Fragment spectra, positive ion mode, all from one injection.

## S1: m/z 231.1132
strong (>30%): 168.081 [C12H10N+ (loss of CH5NO2)] 158.097 [C11H12N+ (loss of C2H3NO2)] 143.074 [C10H9N+•]
medium (5-30%): 159.099 157.089 [C11H11N+•] 156.081 [C11H10N+ (loss of C2H5NO2)] 154.065 [C11H8N+ (loss of C2H7NO2)] 146.059 144.080 130.065 [C9H8N+ indolylmethyl (quinolinium)]
Annotation: C13H14N2O2, seen as [M+H]+. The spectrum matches Tetrahydroharman-3-carboxylic acid, CC1NC(C(=O)O)Cc2c1[nH]c1ccccc21 (MSI level 2). Retention 2.6 min.

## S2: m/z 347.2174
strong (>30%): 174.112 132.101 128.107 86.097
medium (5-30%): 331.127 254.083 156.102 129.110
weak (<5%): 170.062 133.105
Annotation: Unknown. Retention 2.8 min.

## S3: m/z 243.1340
strong (>30%): 86.097 [C5H12N+ (loss of C6H7NO4)] 84.045 [C4H6NO+ (loss of C7H13NO3)]
medium (5-30%): 197.128 [C10H17N2O2+ (loss of CH2O2)] 132.102 [C6H14NO2+ (loss of C5H5NO2)] 85.047
weak (<5%): 160.113 156.081 152.109 130.062 87.101
Annotation: The ion is C11H19N2O4+. Class: Carboxylic acids and derivatives. Estimated probability 1.00. Retention 2.9 min.

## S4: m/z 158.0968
strong (>30%): 143.073 [C10H9N+•]
medium (5-30%): 158.097 [C11H12N+ (precursor)] 144.076 142.066 [C10H8N+ (loss of CH4)] 130.065 [C9H8N+ (loss of C2H4)] 117.058 115.055 [C9H7+ (loss of C2H5N)]
weak (<5%): 156.081 128.051 116.062
Annotation: The ion is C11H12N+. Possibly formed in the source. Estimated probability 1.00. Retention 3.0 min.

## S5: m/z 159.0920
strong (>30%): 143.072 [C10H9N+•] 118.066 [C8H8N+ (loss of C2H3N)]
medium (5-30%): 159.094 156.081 144.074 142.065 [C10H8N+ (loss of NH3)] 130.068 117.057 [C8H7N+•] 115.054 [C9H7+ (loss of CH4N2)] 91.055 [C7H7+ (loss of C3H4N2)]
Annotation: The ion is C10H11N2+. Estimated probability 0.99. Retention 3.1 min.

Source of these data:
Source given for the study: food metagenome
Mass spectrometer: maXis
Study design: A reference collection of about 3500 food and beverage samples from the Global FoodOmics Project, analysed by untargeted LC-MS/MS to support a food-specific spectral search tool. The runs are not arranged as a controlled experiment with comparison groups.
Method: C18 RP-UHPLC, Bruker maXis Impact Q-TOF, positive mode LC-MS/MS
Material: food and beverage
Extract: ethanol
Project: Global Foodomics dataset 3500
